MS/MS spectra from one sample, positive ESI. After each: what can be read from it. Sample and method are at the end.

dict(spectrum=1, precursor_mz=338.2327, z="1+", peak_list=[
    (81.070, 7, "C6H9+"),
    (82.065, 52, "C5H8N+"),
    (91.054, 8, "C7H7+"),
    (93.070, 12, "C7H9+"),
    (94.065, 13, "C6H8N+"),
    (95.049, 9, "C6H7O+"),
    (110.060, 16, "C6H8NO+"),
    (112.076, 13, "C6H10NO+"),
    (193.122, 76, "C12H17O2+ (C7H15NO2 lost)"),
    (247.169, 7, "C16H23O2+ (C3H9NO2 lost)"),
    (261.185, 12, "C17H25O2+ (C2H7NO2 lost)"),
    (285.185, 9, "C19H25O2+ (2 H2O + NH3 lost)"),
    (302.212, 12, "C19H28NO2+ (2 H2O lost)"),
    (303.159, 10),
    (303.196, 11, "C19H27O3+ (H2O + NH3 lost)"),
    (320.222, 100, "C19H30NO3+ (H2O lost)"),
    (321.169, 16),
    (321.206, 11, "C19H29O4+ (NH3 lost)")
])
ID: Composition C19H32NO4+; not identified further. It comes off at 8.3 min.

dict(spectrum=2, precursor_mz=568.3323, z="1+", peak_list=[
    (79.055, 1),
    (81.070, 8, "C6H9+"),
    (83.086, 2),
    (87.044, 5, "C4H7O2+"),
    (89.060, 17, "C4H9O2+"),
    (95.086, 2),
    (99.044, 100, "C5H7O2+"),
    (99.080, 7, "C6H11O+"),
    (107.085, 2),
    (133.086, 17, "C6H13O3+"),
    (143.070, 4, "C7H11O3+"),
    (143.107, 4, "C8H15O2+"),
    (187.133, 2),
    (215.128, 4, "C11H19O4+"),
    (231.122, 2),
    (259.154, 4),
    (303.180, 5, "C15H27O6+"),
    (401.217, 4)
])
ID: Ion C26H50NO12+, likely [M+NH4]+ of C26H46O12; structure open. Likely class: Carboxylic acids and derivatives. It comes off at 8.4 min.

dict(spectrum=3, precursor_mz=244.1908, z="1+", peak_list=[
    (81.070, 7, "C6H9+ (C7H17NO3 lost)"),
    (83.086, 8, "C6H11+ (C7H15NO3 lost)"),
    (93.070, 7, "C7H9+ (C6H17NO3 lost)"),
    (95.086, 4, "C7H11+ (C6H15NO3 lost)"),
    (97.065, 4, "C6H9O+ (C7H17NO2 lost)"),
    (107.086, 6, "C8H11+ (C5H15NO3 lost)"),
    (109.101, 3),
    (111.080, 4),
    (121.101, 5, "C9H13+ (C4H13NO3 lost)"),
    (135.117, 3),
    (149.133, 30, "C11H17+ (C2H9NO3 lost)"),
    (159.117, 6, "C12H15+ (CH11NO3 lost)"),
    (166.159, 24, "C11H20N+ (C2H6O3 lost)"),
    (167.143, 14, "C11H19O+ (C2H7NO2 lost)"),
    (177.127, 5, "C12H17O+ (CH9NO2 lost)"),
    (184.170, 5, "C11H22NO+ (C2H4O2 lost)"),
    (194.154, 12, "C12H20NO+ (CH6O2 lost)"),
    (212.165, 100, "C12H22NO2+ (CH4O lost)")
])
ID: Ion C13H26NO3+, likely [M+H]+ of C13H25NO3; structure open. It comes off at 8.4 min.

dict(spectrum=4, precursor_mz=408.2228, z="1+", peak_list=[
    (81.070, 7, "C6H9+"),
    (83.049, 100, "C5H7O+"),
    (87.044, 50, "C4H7O2+"),
    (95.086, 7, "C7H11+"),
    (101.060, 81, "C5H9O2+"),
    (115.075, 23, "C6H11O2+"),
    (119.070, 29, "C5H11O3+"),
    (155.070, 32, "C8H11O3+"),
    (163.112, 11, "C11H15O+"),
    (169.086, 27, "C9H13O3+"),
    (173.081, 14, "C8H13O4+"),
    (187.097, 20, "C9H15O4+"),
    (205.107, 15, "C9H17O5+"),
    (219.122, 13, "C10H19O5+ (C8H15NO4 lost)"),
    (273.132, 7),
    (305.160, 9, "C14H25O7+ (C4H9NO2 lost)"),
    (373.203, 10),
    (391.219, 7)
])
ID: Ion C18H34NO9+, likely [M+NH4]+ of C18H30O9; structure open. Likely class: Carboxylic acids and derivatives. It comes off at 8.4 min.

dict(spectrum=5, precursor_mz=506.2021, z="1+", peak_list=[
    (149.023, 93, "C8H5O3+"),
    (161.060, 3),
    (189.055, 5, "C11H9O3+"),
    (207.065, 70, "C11H11O4+"),
    (265.107, 100, "C14H17O5+"),
    (334.238, 3)
])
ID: Ion C25H32NO10+, likely [M+NH4]+ of C25H28O10; structure open. Likely class: Carboxylic acids and derivatives. It comes off at 8.4 min.
Possible structures for C25H28O10 [M+NH4]+ (probability): CC(O)COC(=O)c1ccc(C(=O)OCC(C)OC(=O)c2ccc(C(=O)OCC(C)O)cc2)cc1, p=0.06; CC(O)COC(=O)c1ccccc1C(=O)OCC(C)OC(=O)c1ccccc1C(=O)OCC(C)O (in silico), p=0.04; none of these, p=0.90

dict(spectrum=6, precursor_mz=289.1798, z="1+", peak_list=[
    (85.029, 43, "C4H5O2+"),
    (105.070, 11, "C8H9+ (C10H16O3 lost)"),
    (109.065, 15, "C7H9O+ (C11H16O2 lost)"),
    (125.060, 19, "C7H9O2+ (C11H16O lost)"),
    (133.101, 35, "C10H13+ (C8H12O3 lost)"),
    (145.101, 18, "C11H13+ (C7H12O3 lost)"),
    (151.076, 83, "C9H11O2+ (C9H14O lost)"),
    (165.091, 15, "C10H13O2+ (C8H12O lost)"),
    (171.117, 13, "C13H15+ (C5H10O3 lost)"),
    (177.091, 12, "C11H13O2+ (C7H12O lost)"),
    (187.148, 18, "C14H19+ (C4H6O3 lost)"),
    (191.107, 18, "C12H15O2+ (C6H10O lost)"),
    (212.165, 11),
    (213.128, 13, "C15H17O+ (C3H8O2 lost)"),
    (229.123, 11, "C15H17O2+ (C3H8O lost)"),
    (229.159, 13, "C16H21O+ (C2H4O2 lost)"),
    (271.169, 100, "C18H23O2+ (H2O lost)"),
    (289.180, 53, "C18H25O3+ precursor")
])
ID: Composition C18H25O3+; not identified further. It comes off at 8.4 min.

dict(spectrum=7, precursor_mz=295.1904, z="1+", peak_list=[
    (95.086, 44, "C7H11+"),
    (107.086, 58, "C8H11+ (C9H16O4 lost)"),
    (119.086, 41, "C9H11+ (C8H16O4 lost)"),
    (131.086, 50, "C10H11+ (C7H16O4 lost)"),
    (133.101, 44, "C10H13+ (C7H14O4 lost)"),
    (135.080, 42, "C9H11O+ (C8H16O3 lost)"),
    (143.086, 46, "C11H11+ (C6H16O4 lost)"),
    (149.096, 44, "C10H13O+ (C7H14O3 lost)"),
    (157.101, 57, "C12H13+ (C5H14O4 lost)"),
    (161.096, 42, "C11H13O+ (C6H14O3 lost)"),
    (175.112, 75, "C12H15O+ (C5H12O3 lost)"),
    (183.174, 55, "C12H23O+ (C5H4O3 lost)"),
    (217.123, 40, "C14H17O2+ (C3H10O2 lost)"),
    (227.143, 43, "C16H19O+ (CH8O3 lost)"),
    (235.133, 100, "C14H19O3+ (C3H8O lost)"),
    (245.154, 57, "C16H21O2+ (CH6O2 lost)"),
    (277.144, 48),
    (277.180, 67, "C17H25O3+ (H2O lost)")
])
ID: Composition C17H27O4+; not identified further. It comes off at 8.4 min.

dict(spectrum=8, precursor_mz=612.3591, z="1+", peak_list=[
    (81.070, 6, "C6H9+"),
    (83.086, 2),
    (87.044, 5, "C4H7O2+"),
    (89.060, 27, "C4H9O2+"),
    (99.044, 100, "C5H7O2+"),
    (99.080, 6, "C6H11O+"),
    (107.086, 1),
    (133.086, 21, "C6H13O3+"),
    (143.070, 4),
    (143.107, 2),
    (157.050, 1),
    (177.112, 3),
    (231.123, 2),
    (231.158, 2),
    (303.181, 6, "C15H27O6+"),
    (347.207, 2),
    (401.218, 3),
    (445.243, 3)
])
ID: Ion C28H54NO13+, likely [M+NH4]+ of C28H50O13; structure open. Likely class: Carboxylic acids and derivatives. It comes off at 8.4 min.

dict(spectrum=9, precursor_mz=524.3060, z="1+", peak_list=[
    (81.070, 6, "C6H9+"),
    (83.086, 2),
    (87.044, 4),
    (89.060, 23, "C4H9O2+"),
    (93.070, 2),
    (95.086, 2),
    (99.044, 100, "C5H7O2+"),
    (99.080, 5, "C6H11O+"),
    (107.086, 2),
    (121.101, 2),
    (133.086, 21, "C6H13O3+"),
    (143.070, 2),
    (145.101, 2),
    (177.112, 2),
    (231.158, 2),
    (303.181, 6, "C15H27O6+"),
    (313.166, 4),
    (357.191, 7)
])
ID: Ion C24H46NO11+, likely [M+NH4]+ of C24H42O11; structure open. Likely class: Organooxygen compounds. It comes off at 8.4 min.

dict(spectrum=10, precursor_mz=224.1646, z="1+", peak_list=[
    (93.070, 1),
    (95.086, 2),
    (107.086, 2),
    (108.089, 2),
    (122.105, 1),
    (136.076, 2),
    (138.091, 1),
    (146.105, 1),
    (148.075, 1),
    (150.091, 3, "C9H12NO+ (C4H10O lost)"),
    (152.107, 4, "C9H14NO+ (C4H8O lost)"),
    (163.099, 4),
    (164.107, 22, "C10H14NO+ (C3H8O lost)"),
    (165.090, 1),
    (178.122, 6, "C11H16NO+ (C2H6O lost)"),
    (180.139, 2),
    (206.154, 75, "C13H20NO+ (H2O lost)"),
    (224.165, 100, "C13H22NO2+ precursor")
])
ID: Composition C13H22NO2+; not identified further. It comes off at 8.4 min.

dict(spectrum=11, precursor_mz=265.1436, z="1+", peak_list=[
    (105.070, 13, "C8H9+ (C7H12O4 lost)"),
    (107.086, 12, "C8H11+ (C7H10O4 lost)"),
    (119.086, 13, "C9H11+ (C6H10O4 lost)"),
    (131.086, 14, "C10H11+ (C5H10O4 lost)"),
    (145.101, 24, "C11H13+ (C4H8O4 lost)"),
    (147.080, 12, "C10H11O+ (C5H10O3 lost)"),
    (149.023, 19, "C8H5O3+ (C7H16O lost)"),
    (149.096, 27, "C10H13O+ (C5H8O3 lost)"),
    (159.117, 16, "C12H15+ (C3H6O4 lost)"),
    (173.096, 19, "C12H13O+ (C3H8O3 lost)"),
    (187.112, 22, "C13H15O+ (C2H6O3 lost)"),
    (191.107, 41, "C12H15O2+ (C3H6O2 lost)"),
    (205.122, 28, "C13H17O2+ (C2H4O2 lost)"),
    (207.102, 20, "C12H15O3+ (C3H6O lost)"),
    (233.117, 100, "C14H17O3+ (CH4O lost)"),
    (247.133, 12, "C15H19O3+ (H2O lost)"),
    (247.169, 12),
    (265.144, 35, "C15H21O4+ precursor")
])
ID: Composition C15H21O4+; not identified further. It comes off at 8.5 min.

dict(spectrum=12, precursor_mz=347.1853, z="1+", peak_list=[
    (81.070, 53, "C6H9+"),
    (93.070, 54, "C7H9+"),
    (95.086, 54, "C7H11+"),
    (105.070, 52, "C8H9+"),
    (107.086, 57, "C8H11+"),
    (109.065, 46, "C7H9O+"),
    (119.086, 49, "C9H11+"),
    (131.086, 38, "C10H11+"),
    (133.101, 41, "C10H13+"),
    (135.080, 76, "C9H11O+"),
    (145.101, 43, "C11H13+"),
    (147.080, 46, "C10H11O+"),
    (149.096, 43, "C10H13O+ (C10H14O4 lost)"),
    (161.096, 39, "C11H13O+ (C9H14O4 lost)"),
    (269.154, 39, "C18H21O2+ (C2H6O3 lost)"),
    (287.164, 49, "C18H23O3+ (C2H4O2 lost)"),
    (329.175, 54, "C20H25O4+ (H2O lost)"),
    (347.185, 100, "C20H27O5+ precursor")
])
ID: Composition C20H27O5+; not identified further. It comes off at 8.5 min.

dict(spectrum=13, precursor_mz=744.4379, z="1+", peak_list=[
    (81.070, 4),
    (87.044, 4, "C4H7O2+"),
    (89.060, 22, "C4H9O2+"),
    (99.044, 100, "C5H7O2+"),
    (99.080, 4, "C6H11O+"),
    (131.070, 1),
    (133.086, 15, "C6H13O3+"),
    (143.070, 4, "C7H11O3+"),
    (143.107, 1),
    (177.112, 3),
    (231.123, 2),
    (391.233, 2),
    (445.243, 1),
    (489.270, 1)
])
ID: Ion C34H66NO16+, likely [M+NH4]+ of C34H62O16; structure open. It comes off at 8.5 min.

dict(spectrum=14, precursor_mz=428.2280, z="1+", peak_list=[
    (81.070, 18, "C6H9+"),
    (93.070, 16, "C7H9+"),
    (99.044, 35, "C5H7O2+"),
    (105.034, 28, "C7H5O+"),
    (107.086, 18, "C8H11+"),
    (119.086, 33, "C9H11+"),
    (133.101, 16, "C10H13+"),
    (145.101, 25, "C11H13+"),
    (149.096, 20, "C10H13O+"),
    (169.101, 30, "C13H13+"),
    (171.117, 47, "C13H15+"),
    (181.101, 34, "C14H13+"),
    (185.096, 16, "C13H13O+"),
    (199.112, 71, "C14H15O+"),
    (217.122, 31, "C14H17O2+"),
    (227.107, 100, "C15H15O2+"),
    (245.117, 80),
    (393.189, 23)
])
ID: Ion C21H34NO8+, likely [M+NH4]+ of C21H30O8; structure open. Likely class: Prenol lipids. It comes off at 8.5 min.

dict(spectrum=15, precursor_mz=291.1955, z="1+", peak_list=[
    (93.070, 24, "C7H9+ (C11H18O3 lost)"),
    (95.086, 24, "C7H11+ (C11H16O3 lost)"),
    (107.086, 26, "C8H11+ (C10H16O3 lost)"),
    (109.028, 50, "C6H5O2+ (C12H22O lost)"),
    (111.080, 38, "C7H11O+ (C11H16O2 lost)"),
    (119.086, 25, "C9H11+ (C9H16O3 lost)"),
    (123.080, 34, "C8H11O+ (C10H16O2 lost)"),
    (135.080, 26, "C9H11O+ (C9H16O2 lost)"),
    (151.075, 100, "C9H11O2+ (C9H16O lost)"),
    (157.101, 24, "C12H13+ (C6H14O3 lost)"),
    (171.117, 25, "C13H15+ (C5H12O3 lost)"),
    (189.127, 43, "C13H17O+ (C5H10O2 lost)"),
    (207.138, 62, "C13H19O2+ (C5H8O lost)"),
    (217.122, 25, "C14H17O2+ (C4H10O lost)"),
    (231.138, 57, "C15H19O2+ (C3H8O lost)"),
    (245.190, 33, "C17H25O+ (CH2O2 lost)"),
    (273.185, 54, "C18H25O2+ (H2O lost)"),
    (291.195, 81, "C18H27O3+ precursor")
])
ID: Composition C18H27O3+; not identified further. It comes off at 8.5 min.

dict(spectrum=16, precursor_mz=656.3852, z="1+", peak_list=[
    (79.054, 1),
    (81.070, 4, "C6H9+"),
    (83.086, 1),
    (87.044, 5, "C4H7O2+"),
    (89.060, 24, "C4H9O2+"),
    (99.044, 100, "C5H7O2+"),
    (99.080, 5, "C6H11O+"),
    (131.070, 1),
    (133.086, 19, "C6H13O3+"),
    (143.070, 4),
    (143.107, 1),
    (177.112, 3),
    (231.123, 2),
    (357.192, 3),
    (391.233, 2),
    (401.217, 4),
    (597.266, 3)
])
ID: Ion C30H58NO14+, likely [M+NH4]+ of C30H54O14; structure open. Likely class: Carboxylic acids and derivatives. It comes off at 8.5 min.

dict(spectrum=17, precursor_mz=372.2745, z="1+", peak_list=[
    (79.054, 16, "C6H7+"),
    (81.070, 25, "C6H9+"),
    (91.054, 23, "C7H7+"),
    (93.070, 36, "C7H9+"),
    (95.049, 17, "C6H7O+"),
    (95.086, 16, "C7H11+"),
    (105.070, 15, "C8H9+"),
    (111.080, 38, "C7H11O+"),
    (117.070, 15, "C9H9+"),
    (119.086, 15, "C9H11+"),
    (131.086, 14, "C10H11+"),
    (133.101, 24, "C10H13+"),
    (137.060, 23, "C8H9O2+"),
    (139.075, 100, "C8H11O2+"),
    (143.086, 14, "C11H11+"),
    (157.086, 14, "C8H13O3+"),
    (161.096, 24, "C11H13O+"),
    (301.216, 29, "C20H29O2+ (H9NO3 lost)")
])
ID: Ion C20H38NO5+, likely [M+NH4]+ of C20H34O5; structure open. Likely class: Fatty Acyls. It comes off at 8.6 min.

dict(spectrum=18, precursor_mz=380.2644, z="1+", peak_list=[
    (83.049, 14, "C5H7O+"),
    (89.060, 63, "C4H9O2+"),
    (101.060, 54, "C5H9O2+"),
    (107.070, 24, "C4H11O3+"),
    (111.044, 78, "C6H7O2+"),
    (129.055, 57, "C6H9O3+"),
    (145.122, 42, "C8H17O2+"),
    (147.065, 34, "C6H11O4+"),
    (155.070, 54, "C8H11O3+"),
    (163.133, 100, "C8H19O3+"),
    (173.081, 85, "C8H13O4+"),
    (201.112, 20, "C10H17O4+ (C8H21NO3 lost)"),
    (215.127, 15),
    (217.107, 24),
    (245.138, 35),
    (255.159, 14),
    (273.169, 13),
    (345.170, 9)
])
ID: Ion C18H38NO7+, likely [M+NH4]+ of C18H34O7; structure open. It comes off at 8.6 min.

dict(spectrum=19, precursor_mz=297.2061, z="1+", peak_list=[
    (95.086, 6, "C7H11+"),
    (107.086, 7, "C8H11+ (C9H18O4 lost)"),
    (135.080, 10, "C9H11O+ (C8H18O3 lost)"),
    (145.101, 13, "C11H13+ (C6H16O4 lost)"),
    (149.096, 23, "C10H13O+ (C7H16O3 lost)"),
    (159.117, 9, "C12H15+ (C5H14O4 lost)"),
    (163.112, 15, "C11H15O+ (C6H14O3 lost)"),
    (187.148, 6, "C14H19+ (C3H10O4 lost)"),
    (191.107, 9),
    (193.122, 7, "C12H17O2+ (C5H12O2 lost)"),
    (201.164, 8, "C15H21+ (C2H8O4 lost)"),
    (205.123, 9),
    (205.159, 39, "C14H21O+ (C3H8O3 lost)"),
    (219.174, 17, "C15H23O+ (C2H6O3 lost)"),
    (223.133, 9, "C13H19O3+ (C4H10O lost)"),
    (247.169, 32, "C16H23O2+ (CH6O2 lost)"),
    (265.143, 11),
    (279.196, 100, "C17H27O3+ (H2O lost)")
])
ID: Composition C17H29O4+; not identified further. It comes off at 8.6 min.

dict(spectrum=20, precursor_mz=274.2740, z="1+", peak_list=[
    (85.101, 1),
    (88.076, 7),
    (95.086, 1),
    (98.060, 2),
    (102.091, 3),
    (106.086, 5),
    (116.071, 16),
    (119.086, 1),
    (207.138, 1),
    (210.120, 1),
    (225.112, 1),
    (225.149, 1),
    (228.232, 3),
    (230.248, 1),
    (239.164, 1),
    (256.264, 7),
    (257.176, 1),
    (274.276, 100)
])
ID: No confident match or formula. It comes off at 8.6 min.

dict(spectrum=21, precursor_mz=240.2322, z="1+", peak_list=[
    (81.070, 2, "C6H9+ (C9H21NO lost)"),
    (83.086, 2, "C6H11+ (C9H19NO lost)"),
    (85.101, 2, "C6H13+ (C9H17NO lost)"),
    (93.070, 1, "C7H9+ (C8H21NO lost)"),
    (95.086, 5, "C7H11+ (C8H19NO lost)"),
    (97.101, 1, "C7H13+ (C8H17NO lost)"),
    (105.070, 1, "C8H9+ (C7H21NO lost)"),
    (107.086, 1, "C8H11+ (C7H19NO lost)"),
    (109.101, 4, "C8H13+ (C7H17NO lost)"),
    (121.102, 1, "C9H13+ (C6H17NO lost)"),
    (123.117, 1, "C9H15+ (C6H15NO lost)"),
    (158.191, 1, "C10H24N+ (C5H6O lost)"),
    (180.111, 1),
    (183.174, 3, "C12H23O+ (C3H7N lost)"),
    (190.168, 1),
    (208.106, 1),
    (223.133, 1),
    (240.232, 100, "C15H30NO+ precursor")
])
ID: Composition C15H30NO+; not identified further. It comes off at 8.6 min.

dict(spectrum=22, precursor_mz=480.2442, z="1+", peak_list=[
    (81.070, 2),
    (87.044, 57, "C4H7O2+"),
    (99.044, 6, "C5H7O2+"),
    (101.060, 23, "C5H9O2+"),
    (105.055, 4),
    (107.086, 2),
    (119.070, 29, "C5H11O3+"),
    (155.070, 100, "C8H11O3+"),
    (173.081, 27, "C8H13O4+"),
    (187.097, 8, "C9H15O4+"),
    (191.091, 7, "C8H15O5+"),
    (205.107, 23, "C9H17O5+"),
    (241.107, 9, "C12H17O5+"),
    (259.118, 28, "C12H19O6+"),
    (273.133, 3),
    (291.144, 21, "C13H23O7+ (C8H15NO4 lost)"),
    (345.154, 4),
    (377.181, 5, "C17H29O9+ (C4H9NO2 lost)")
])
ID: Ion C21H38NO11+, likely [M+NH4]+ of C21H34O11; structure open. Likely class: Carboxylic acids and derivatives. It comes off at 8.7 min.
Possible structures for C21H34O11 [M+NH4]+ (probability): COC(=O)CC(C)OC(=O)CC(C)OC(=O)CC(C)OC(=O)CC(C)OC(=O)CC(C)O (in silico), p=0.18; none of these, p=0.82

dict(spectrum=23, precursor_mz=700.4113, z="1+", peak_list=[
    (81.070, 2),
    (87.044, 3),
    (89.060, 17, "C4H9O2+"),
    (99.044, 100, "C5H7O2+"),
    (99.081, 3),
    (133.086, 16, "C6H13O3+"),
    (143.070, 4),
    (143.107, 1),
    (177.112, 2),
    (231.123, 1),
    (231.159, 1),
    (313.164, 1)
])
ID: Ion C32H62NO15+, likely [M+NH4]+ of C32H58O15; structure open. Likely class: Carboxylic acids and derivatives. It comes off at 8.7 min.

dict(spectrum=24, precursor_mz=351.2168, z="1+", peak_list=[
    (81.070, 60, "C6H9+"),
    (93.070, 59, "C7H9+"),
    (95.086, 66, "C7H11+"),
    (105.070, 52, "C8H9+"),
    (107.086, 60, "C8H11+"),
    (109.065, 46, "C7H9O+"),
    (119.086, 65, "C9H11+"),
    (121.101, 49, "C9H13+"),
    (123.081, 58, "C8H11O+"),
    (133.101, 56, "C10H13+"),
    (135.081, 48, "C9H11O+"),
    (145.101, 55, "C11H13+"),
    (149.096, 52, "C10H13O+"),
    (159.117, 46, "C12H15+ (C8H16O5 lost)"),
    (269.154, 100, "C18H21O2+ (C2H10O3 lost)"),
    (287.165, 54, "C18H23O3+ (C2H8O2 lost)"),
    (319.191, 71, "C19H27O4+ (CH4O lost)"),
    (351.216, 45, "C20H31O5+ precursor")
])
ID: Composition C20H31O5+; not identified further. It comes off at 8.7 min.

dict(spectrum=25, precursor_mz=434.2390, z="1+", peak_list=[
    (83.049, 11, "C5H7O+"),
    (93.070, 3),
    (101.060, 10, "C5H9O2+"),
    (107.086, 3),
    (111.044, 39, "C6H7O2+"),
    (127.075, 4),
    (129.055, 19, "C6H9O3+"),
    (133.101, 3),
    (147.065, 4, "C6H11O4+"),
    (155.070, 88, "C8H11O3+"),
    (173.081, 86, "C8H13O4+"),
    (183.102, 7, "C10H15O3+"),
    (199.096, 4, "C10H15O4+"),
    (217.107, 61, "C10H17O5+"),
    (227.128, 10, "C12H19O4+"),
    (345.155, 25, "C16H25O8+ (C4H11NO lost)"),
    (373.187, 4, "C18H29O8+ (C2H7NO lost)"),
    (417.212, 100, "C20H33O9+ (NH3 lost)")
])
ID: Ion C20H36NO9+, likely [M+NH4]+ of C20H32O9; structure open. It comes off at 8.7 min.
Possible structures for C20H32O9 [M+NH4]+ (probability): O=C1CCCCC(=O)OCCOCCOC(=O)CCCCC(=O)OCCCCO1 (in silico), p=0.15; none of these, p=0.85

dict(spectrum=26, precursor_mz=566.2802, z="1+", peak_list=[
    (83.049, 81, "C5H7O+"),
    (87.044, 52, "C4H7O2+"),
    (95.085, 5, "C7H11+"),
    (99.044, 5, "C5H7O2+"),
    (101.060, 24, "C5H9O2+"),
    (105.055, 9, "C4H9O3+"),
    (155.070, 100, "C8H11O3+"),
    (169.086, 30, "C9H13O3+"),
    (172.097, 6, "C8H14NO3+"),
    (173.081, 28, "C8H13O4+"),
    (187.097, 11, "C9H15O4+"),
    (191.091, 11, "C8H15O5+"),
    (241.106, 7, "C12H17O5+"),
    (255.122, 8, "C13H19O5+"),
    (259.118, 19, "C12H19O6+"),
    (273.133, 15, "C13H21O6+"),
    (277.128, 7, "C12H21O7+"),
    (359.170, 9, "C17H27O8+")
])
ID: Ion C25H44NO13+, likely [M+NH4]+ of C25H40O13; structure open. It comes off at 8.7 min.

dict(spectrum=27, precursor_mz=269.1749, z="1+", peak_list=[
    (83.049, 10, "C5H7O+ (C10H18O3 lost)"),
    (95.086, 12, "C7H11+ (C8H14O4 lost)"),
    (107.086, 10, "C8H11+ (C7H14O4 lost)"),
    (109.101, 10, "C8H13+ (C7H12O4 lost)"),
    (111.044, 100, "C6H7O2+ (C9H18O2 lost)"),
    (119.086, 13, "C9H11+ (C6H14O4 lost)"),
    (121.101, 26, "C9H13+ (C6H12O4 lost)"),
    (125.060, 10, "C7H9O2+ (C8H16O2 lost)"),
    (159.117, 25, "C12H15+ (C3H10O4 lost)"),
    (173.133, 11, "C13H17+ (C2H8O4 lost)"),
    (177.164, 10, "C13H21+ (C2H4O4 lost)"),
    (191.143, 20, "C13H19O+ (C2H6O3 lost)"),
    (205.159, 21, "C14H21O+ (CH2O2 + H2O lost)"),
    (219.138, 37, "C14H19O2+ (CH6O2 lost)"),
    (223.169, 33, "C14H23O2+ (CH2O2 lost)"),
    (233.154, 9, "C15H21O2+ (2 H2O lost)"),
    (251.164, 19, "C15H23O3+ (H2O lost)"),
    (269.175, 30, "C15H25O4+ precursor")
])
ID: Composition C15H25O4+; not identified further. It comes off at 8.7 min.

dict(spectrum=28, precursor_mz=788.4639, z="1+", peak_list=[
    (81.070, 2),
    (87.044, 3),
    (89.060, 17, "C4H9O2+"),
    (99.044, 100, "C5H7O2+"),
    (99.081, 2),
    (133.086, 13, "C6H13O3+"),
    (143.070, 4, "C7H11O3+"),
    (177.113, 2),
    (231.122, 2)
])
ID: Ion C36H70NO17+, likely [M+NH4]+ of C36H66O17; structure open. It comes off at 8.8 min.

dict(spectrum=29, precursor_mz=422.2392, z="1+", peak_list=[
    (83.049, 14, "C5H7O+"),
    (83.086, 30, "C6H11+"),
    (97.065, 11, "C6H9O+"),
    (111.044, 52, "C6H7O2+"),
    (111.081, 29, "C7H11O+"),
    (115.075, 21, "C6H11O2+"),
    (129.055, 22, "C6H9O3+"),
    (139.075, 20, "C8H11O2+"),
    (143.070, 23, "C7H11O3+"),
    (157.086, 24, "C8H13O3+"),
    (161.081, 14, "C7H13O4+"),
    (175.097, 17, "C8H15O4+"),
    (185.081, 18, "C9H13O4+"),
    (189.112, 30, "C9H17O4+"),
    (213.112, 26, "C11H17O4+"),
    (217.107, 30, "C10H17O5+"),
    (245.138, 64, "C12H21O5+ (C7H15NO4 lost)"),
    (387.202, 100, "C19H31O8+ (H2O + NH3 lost)")
])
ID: Ion C19H36NO9+, likely [M+NH4]+ of C19H32O9; structure open. It comes off at 8.8 min.

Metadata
Source given for the study: environmental samples
Acquired on: Q Exactive
Study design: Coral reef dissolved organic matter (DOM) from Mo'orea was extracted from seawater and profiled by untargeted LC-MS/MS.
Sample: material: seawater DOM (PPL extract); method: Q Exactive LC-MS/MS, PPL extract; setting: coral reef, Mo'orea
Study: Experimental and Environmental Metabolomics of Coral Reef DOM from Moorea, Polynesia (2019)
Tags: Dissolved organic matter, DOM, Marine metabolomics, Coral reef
